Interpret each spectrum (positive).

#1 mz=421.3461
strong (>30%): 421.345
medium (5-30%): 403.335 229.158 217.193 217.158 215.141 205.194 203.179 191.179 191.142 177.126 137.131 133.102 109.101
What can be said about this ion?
Composition C30H45O+; not identified further. Estimated probability 0.98. RT 13.6 min.
Peak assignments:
421.345 C30H45O+ precursor
403.335 C30H43+ (loss of H2O)
229.158 C16H21O+
217.193 C16H25+
217.158 C15H21O+
215.141 C15H19O+
205.194 C15H25+
203.179 C15H23+
191.179 C14H23+
191.142 C13H19O+
177.126 C12H17O+
137.131 C10H17+
109.101 C8H13+

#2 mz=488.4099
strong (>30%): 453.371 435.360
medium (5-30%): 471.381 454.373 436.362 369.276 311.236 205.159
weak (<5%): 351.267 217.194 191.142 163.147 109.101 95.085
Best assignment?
Ion C31H54NO3+, likely [M+NH4]+ of C31H50O3; structure open. Estimated probability 0.99. RT 14.6 min.
Peak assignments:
471.381 C31H51O3+ (loss of NH3)
453.371 C31H49O2+ (loss of H2O + NH3)
435.360 C31H47O+ (loss of 2 H2O + NH3)
217.194 C16H25+
163.147 C12H19+
109.101 C8H13+

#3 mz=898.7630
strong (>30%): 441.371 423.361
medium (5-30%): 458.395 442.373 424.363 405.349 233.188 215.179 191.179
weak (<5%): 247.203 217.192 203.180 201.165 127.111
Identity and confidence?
Ion C60H100NO4+, likely [2M+NH4]+ of C30H48O2; structure open. Another ion of the same compound would help confirm this. Estimated probability 0.92. RT 13.9 min.
Peak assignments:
458.395 C30H52NO2+
441.371 C30H49O2+
423.361 C30H47O+
405.349 C30H45+
233.188 C16H25O+
191.179 C14H23+

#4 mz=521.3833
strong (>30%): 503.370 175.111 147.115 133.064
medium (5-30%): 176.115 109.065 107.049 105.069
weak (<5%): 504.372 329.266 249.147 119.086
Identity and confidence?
Composition C31H53O6+; not identified further. Estimated probability 0.92. RT 13.3 min.
Possible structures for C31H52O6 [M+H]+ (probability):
CCCCCCCCCCCCCCCC(=O)OC1C(O)C2OC3C=C(C)CCC3(CO)C1(C)C21CO1 0.15
CCCCCCCCCCCCCCCC(=O)OC1C2OC3C=C(C)CCC3(CO)C(C)(C1O)C21CO1 0.15
CCCCCCCCCCCCCCCC(=O)OCC12CCC(C)=CC1OC1C(O)C(O)C2(C)C12CO2 0.04
other 0.66
Peak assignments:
503.370 C31H51O5+ (loss of H2O)
249.147 C15H21O3+
175.111 C12H15O+
147.115 C11H15+
133.064 C9H9O+
119.086 C9H11+
109.065 C7H9O+
107.049 C7H7O+
105.069 C8H9+

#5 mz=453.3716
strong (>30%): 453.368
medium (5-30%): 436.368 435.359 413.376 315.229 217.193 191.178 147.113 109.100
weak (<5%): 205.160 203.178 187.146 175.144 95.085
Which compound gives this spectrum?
Composition C31H49O2+; not identified further. Class: Prenol lipids. Estimated probability 0.99. RT 14.6 min.
Peak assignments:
453.368 C31H49O2+ precursor
436.368 C31H48O+•
435.359 C31H47O+ (loss of H2O)
315.229 C21H31O2+
217.193 C16H25+
203.178 C15H23+
191.178 C14H23+
187.146 C14H19+
109.100 C8H13+
95.085 C7H11+

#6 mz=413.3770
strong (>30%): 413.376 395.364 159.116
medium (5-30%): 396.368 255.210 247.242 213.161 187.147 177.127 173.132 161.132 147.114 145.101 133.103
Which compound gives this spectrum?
Composition C29H49O+; not identified further. Class: Steroids and steroid derivatives. Estimated probability 0.99. RT 14.5 min.
Peak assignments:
413.376 C29H49O+ precursor
395.364 C29H47+ (loss of H2O)
255.210 C19H27+
187.147 C14H19+
177.127 C12H17O+
173.132 C13H17+
159.116 C12H15+
145.101 C11H13+

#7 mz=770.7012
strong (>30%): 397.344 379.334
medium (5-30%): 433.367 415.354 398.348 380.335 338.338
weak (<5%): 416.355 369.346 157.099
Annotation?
Unknown. RT 14.3 min.

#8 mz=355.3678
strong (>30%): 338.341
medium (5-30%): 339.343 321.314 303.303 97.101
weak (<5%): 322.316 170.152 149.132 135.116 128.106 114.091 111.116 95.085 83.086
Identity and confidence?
Tentative composition C22H47N2O+. Estimated probability 0.81. RT 14.2 min.
Peak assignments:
338.341 C22H44NO+ (loss of NH3)
135.116 C10H15+
111.116 C8H15+
97.101 C7H13+
83.086 C6H11+

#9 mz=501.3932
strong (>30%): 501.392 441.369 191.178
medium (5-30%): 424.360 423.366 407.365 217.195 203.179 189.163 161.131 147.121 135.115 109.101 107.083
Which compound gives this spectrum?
Composition C32H53O4+; not identified further. Class: Prenol lipids. Estimated probability 1.00. RT 14.8 min.
Peak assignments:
501.392 C32H53O4+ precursor
441.369 C30H49O2+ (loss of C2H4O2)
407.365 C30H47+ (loss of C2H6O4)
203.179 C15H23+
191.178 C14H23+
189.163 C14H21+
109.101 C8H13+

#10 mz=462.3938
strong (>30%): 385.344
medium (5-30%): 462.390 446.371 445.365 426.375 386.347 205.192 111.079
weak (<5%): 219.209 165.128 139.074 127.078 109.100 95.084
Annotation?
Ion C29H52NO3+, likely [M+NH4]+ of C29H48O3; structure open. Estimated probability 0.94. RT 14.9 min.
Peak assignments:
462.390 C29H52NO3+ precursor
445.365 C29H49O3+ (loss of NH3)
385.344 C27H45O+ (loss of C2H7NO2)
111.079 C7H11O+

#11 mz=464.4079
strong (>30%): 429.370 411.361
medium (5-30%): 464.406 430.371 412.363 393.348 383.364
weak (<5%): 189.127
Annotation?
Ion C29H54NO3+, likely [M+NH4]+ of C29H50O3; structure open. Estimated probability 0.97. RT 14.4 min.
Peak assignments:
464.406 C29H54NO3+ precursor
429.370 C29H49O2+ (loss of H2O + NH3)
411.361 C29H47O+ (loss of 2 H2O + NH3)
393.348 C29H45+ (loss of H9NO3)
383.364 C28H47+ (loss of CH7NO3)

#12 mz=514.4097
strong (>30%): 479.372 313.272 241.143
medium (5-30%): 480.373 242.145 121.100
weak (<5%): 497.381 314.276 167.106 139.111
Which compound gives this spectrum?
Composition C29H56NO6+; not identified further. Estimated probability 0.99. RT 13.9 min.
Peak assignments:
479.372 C29H51O5+ (loss of H2O + NH3)
313.272 C19H37O3+
241.143 C13H21O4+
167.106 C10H15O2+
139.111 C9H15O+

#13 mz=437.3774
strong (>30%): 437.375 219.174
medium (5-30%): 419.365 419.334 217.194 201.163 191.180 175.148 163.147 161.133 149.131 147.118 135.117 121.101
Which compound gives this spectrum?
Composition C31H49O+; not identified further. Class: Prenol lipids. Estimated probability 0.96. RT 13.5 min.
Peak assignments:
437.375 C31H49O+ precursor
419.365 C31H47+ (loss of H2O)
219.174 C15H23O+
217.194 C16H25+
201.163 C15H21+
175.148 C13H19+
163.147 C12H19+
149.131 C11H17+
135.117 C10H15+

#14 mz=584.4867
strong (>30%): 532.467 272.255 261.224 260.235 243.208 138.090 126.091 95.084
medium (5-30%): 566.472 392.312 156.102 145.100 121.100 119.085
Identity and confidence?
Ion C34H66NO6+, likely [M+H]+ of C34H65NO6; structure open. Estimated probability 0.90. RT 13.7 min.
Peak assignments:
260.235 C18H30N+
156.102 C8H14NO2+
145.100 C11H13+
138.090 C8H12NO+
126.091 C7H12NO+
119.085 C9H11+
95.084 C7H11+

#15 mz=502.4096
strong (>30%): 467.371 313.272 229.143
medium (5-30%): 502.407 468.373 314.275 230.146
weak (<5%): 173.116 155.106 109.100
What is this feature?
Composition C28H56NO6+; not identified further. Class: Glycerolipids. Estimated probability 1.00. RT 14.0 min.
Peak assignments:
502.407 C28H56NO6+ precursor
467.371 C28H51O5+ (loss of H2O + NH3)
313.272 C19H37O3+
229.143 C12H21O4+
155.106 C9H15O2+
109.100 C8H13+

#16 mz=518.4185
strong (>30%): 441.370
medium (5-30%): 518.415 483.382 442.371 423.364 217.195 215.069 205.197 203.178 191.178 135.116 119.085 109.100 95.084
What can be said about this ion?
Composition C32H56NO4+; not identified further. Class: Prenol lipids. Estimated probability 1.00. RT 14.7 min.
Peak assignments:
518.415 C32H56NO4+ precursor
483.382 C32H51O3+ (loss of H2O + NH3)
441.370 C30H49O2+ (loss of C2H7NO2)
215.069 C13H11O3+
203.178 C15H23+
191.178 C14H23+
135.116 C10H15+
119.085 C9H11+
109.100 C8H13+
95.084 C7H11+

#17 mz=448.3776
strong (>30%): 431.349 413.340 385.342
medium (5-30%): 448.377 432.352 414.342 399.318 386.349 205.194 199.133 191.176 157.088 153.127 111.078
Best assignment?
Composition C28H50NO3+; not identified further. Estimated probability 0.98. RT 14.1 min.
Peak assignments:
448.377 C28H50NO3+ precursor
431.349 C28H47O3+ (loss of NH3)
413.340 C28H45O2+ (loss of H2O + NH3)
205.194 C15H25+
153.127 C10H17O+

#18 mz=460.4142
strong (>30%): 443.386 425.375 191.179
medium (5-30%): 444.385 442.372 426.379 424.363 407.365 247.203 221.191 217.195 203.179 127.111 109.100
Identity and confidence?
Ion C30H54NO2+, likely [M+NH4]+ of C30H50O2; structure open. Estimated probability 0.97. RT 14.0 min.
Peak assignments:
443.386 C30H51O2+ (loss of NH3)
425.375 C30H49O+ (loss of H2O + NH3)
407.365 C30H47+ (loss of 2 H2O + NH3)
247.203 C17H27O+
203.179 C15H23+
191.179 C14H23+
127.111 C8H15O+
109.100 C8H13+

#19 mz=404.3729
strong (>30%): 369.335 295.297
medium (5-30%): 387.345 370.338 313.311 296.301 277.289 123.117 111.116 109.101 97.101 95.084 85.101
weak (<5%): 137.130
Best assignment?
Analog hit: MG 16:0 | [M+NH4]+ | delta +56.0626 | +C4H8. Formula C23H46O4, [M+NH4]+. Likely change: C4H8 more (longer chain). The link is tentative. RT 14.1 min.
Peak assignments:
387.345 C23H47O4+ (loss of NH3)
369.335 C23H45O3+ (loss of H2O + NH3)
295.297 C20H39O+
277.289 C20H37+
123.117 C9H15+
109.101 C8H13+
97.101 C7H13+
95.084 C7H11+
85.101 C6H13+

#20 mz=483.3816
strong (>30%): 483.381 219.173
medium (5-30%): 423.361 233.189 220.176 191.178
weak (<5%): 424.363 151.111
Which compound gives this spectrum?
Ion C32H51O3+, likely [M+H]+ of C32H50O3; structure open. Estimated probability 0.95. RT 14.3 min.
Peak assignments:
483.381 C32H51O3+ precursor
423.361 C30H47O+ (loss of C2H4O2)
233.189 C16H25O+
219.173 C15H23O+
191.178 C14H23+

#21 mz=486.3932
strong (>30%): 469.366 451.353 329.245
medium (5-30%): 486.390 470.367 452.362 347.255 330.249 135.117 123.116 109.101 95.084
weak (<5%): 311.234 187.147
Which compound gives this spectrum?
Composition C31H52NO3+; not identified further. Estimated probability 1.00. RT 14.3 min.
Peak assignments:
486.390 C31H52NO3+ precursor
469.366 C31H49O3+ (loss of NH3)
451.353 C31H47O2+ (loss of H2O + NH3)
347.255 C22H35O3+
329.245 C22H33O2+
311.234 C22H31O+
135.117 C10H15+
123.116 C9H15+
109.101 C8H13+
95.084 C7H11+

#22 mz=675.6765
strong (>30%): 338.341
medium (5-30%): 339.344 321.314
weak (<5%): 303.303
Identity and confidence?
Composition C44H87N2O2+; not identified further. Estimated probability 0.99. RT 14.2 min.
Peak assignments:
338.341 C22H44NO+
321.314 C22H41O+
303.303 C22H39+

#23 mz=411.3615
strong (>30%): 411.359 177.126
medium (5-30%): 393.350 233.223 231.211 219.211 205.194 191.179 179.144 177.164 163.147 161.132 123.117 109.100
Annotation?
Composition C29H47O+; not identified further. Estimated probability 1.00. RT 13.6 min.
Peak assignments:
411.359 C29H47O+ precursor
393.350 C29H45+ (loss of H2O)
219.211 C16H27+
205.194 C15H25+
191.179 C14H23+
177.126 C12H17O+
163.147 C12H19+
123.117 C9H15+
109.100 C8H13+

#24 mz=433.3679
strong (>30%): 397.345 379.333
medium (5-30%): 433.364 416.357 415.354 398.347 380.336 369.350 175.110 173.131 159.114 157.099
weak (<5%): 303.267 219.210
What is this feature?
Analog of cholestan-6-oxo-3,5-diol (LMST01010126) (CC(C)CCCC(C)C1CCC2C3CC(=O)C4(O)CC(O)CCC4(C)C3CCC12C); mass difference +14.0157, +CH2. So [M+H]+ of C28H48O3. The formula is firmer than the structure. RT 14.3 min.
Peak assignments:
433.364 C28H49O3+ precursor
415.354 C28H47O2+ (loss of H2O)
397.345 C28H45O+ (loss of 2 H2O)
379.333 C28H43+ (loss of 3 H2O)
369.350 C27H45+ (loss of CH2O2 + H2O)
219.210 C16H27+
175.110 C12H15O+
173.131 C13H17+

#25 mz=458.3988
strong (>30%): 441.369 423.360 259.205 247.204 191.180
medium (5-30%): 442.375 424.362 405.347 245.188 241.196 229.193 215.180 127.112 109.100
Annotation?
Ion C30H52NO2+, likely [M+NH4]+ of C30H48O2; structure open. Estimated probability 0.99. RT 13.7 min.
Peak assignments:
441.369 C30H49O2+ (loss of NH3)
423.360 C30H47O+ (loss of H2O + NH3)
259.205 C18H27O+
247.204 C17H27O+
245.188 C17H25O+
229.193 C17H25+
127.112 C8H15O+
109.100 C8H13+

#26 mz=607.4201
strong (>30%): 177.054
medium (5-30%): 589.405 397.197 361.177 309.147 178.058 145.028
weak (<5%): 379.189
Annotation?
Ion C35H59O8+, likely [M+H]+ of C35H58O8; structure open. Estimated probability 0.96. RT 13.4 min.
Possible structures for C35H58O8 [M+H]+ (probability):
COc1cc(C=CC(=O)OCCCCCCCCCCCCCCCCCCCCCC(=O)OCC(O)CO)ccc1O (in silico) 0.18
other 0.82
Peak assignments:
589.405 C35H57O7+ (loss of H2O)
309.147 C20H21O3+
177.054 C10H9O3+
145.028 C9H5O2+

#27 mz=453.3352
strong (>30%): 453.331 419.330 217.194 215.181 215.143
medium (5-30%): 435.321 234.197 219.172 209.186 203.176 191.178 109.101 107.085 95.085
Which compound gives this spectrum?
Composition C30H45O3+; not identified further. Estimated probability 0.99. RT 13.9 min.
Peak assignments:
453.331 C30H45O3+ precursor
234.197 C16H26O+•
217.194 C16H25+
215.143 C15H19O+
191.178 C14H23+
109.101 C8H13+
107.085 C8H11+
95.085 C7H11+

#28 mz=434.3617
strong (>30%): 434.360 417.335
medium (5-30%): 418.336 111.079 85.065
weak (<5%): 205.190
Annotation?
Tentative composition C27H48NO3+. Estimated probability 0.55. RT 13.4 min.
Peak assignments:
434.360 C27H48NO3+ precursor
417.335 C27H45O3+ (loss of NH3)
111.079 C7H11O+
85.065 C5H9O+

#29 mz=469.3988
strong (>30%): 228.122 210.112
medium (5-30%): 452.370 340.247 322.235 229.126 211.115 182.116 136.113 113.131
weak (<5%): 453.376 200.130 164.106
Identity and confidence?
Tentative composition C27H53N2O4+. Estimated probability 0.75. RT 14.4 min.
Peak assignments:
452.370 C27H50NO4+ (loss of NH3)
340.247 C19H34NO4+
228.122 C11H18NO4+
210.112 C11H16NO3+
113.131 C8H17+

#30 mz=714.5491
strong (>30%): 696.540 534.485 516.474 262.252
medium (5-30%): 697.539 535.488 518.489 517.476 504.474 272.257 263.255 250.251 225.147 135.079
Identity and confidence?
Ion C40H76NO9+, likely [M+H]+ of C40H75NO9; structure open. Estimated probability 0.98. RT 14.6 min.
Peak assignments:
696.540 C40H74NO8+ (loss of H2O)
534.485 C34H64NO3+
518.489 C34H64NO2+
516.474 C34H62NO2+
504.474 C33H62NO2+
272.257 C16H34NO2+
262.252 C18H32N+
250.251 C17H32N+
225.147 C13H21O3+
135.079 C9H11O+

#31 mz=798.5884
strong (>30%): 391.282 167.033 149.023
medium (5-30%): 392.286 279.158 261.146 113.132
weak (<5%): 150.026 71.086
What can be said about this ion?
Not annotated. RT 14.4 min.

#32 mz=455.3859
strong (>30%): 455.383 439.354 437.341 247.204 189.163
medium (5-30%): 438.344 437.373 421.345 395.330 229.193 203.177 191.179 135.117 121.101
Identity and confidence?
Composition C31H51O2+; not identified further. Estimated probability 0.99. RT 13.4 min.
Peak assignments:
455.383 C31H51O2+ precursor
439.354 C30H47O2+ (loss of CH4)
437.373 C31H49O+ (loss of H2O)
421.345 C30H45O+ (loss of CH6O)
395.330 C28H43O+ (loss of C3H8O)
247.204 C17H27O+
229.193 C17H25+
191.179 C14H23+
189.163 C14H21+
135.117 C10H15+

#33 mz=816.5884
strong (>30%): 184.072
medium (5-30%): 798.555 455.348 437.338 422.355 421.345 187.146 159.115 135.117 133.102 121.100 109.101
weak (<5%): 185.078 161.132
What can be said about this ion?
Level 3: PC O-40:8 | C48H82NO7P | [M+H]+. RT 14.5 min.
Peak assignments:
421.345 C30H45O+
184.072 C5H15NO4P+
159.115 C12H15+
135.117 C10H15+
109.101 C8H13+

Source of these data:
Source: Euphorbia amygdaloides
MS platform: Maxis II q-TOF
Preparation in this study: Plant extracts analysed on a Maxis II q-TOF with MS2 acquisition; solvent blanks and pooled QC injections interspersed.
Study: Various plant parts
Tags: Euphorbia, LC-MS
MassIVE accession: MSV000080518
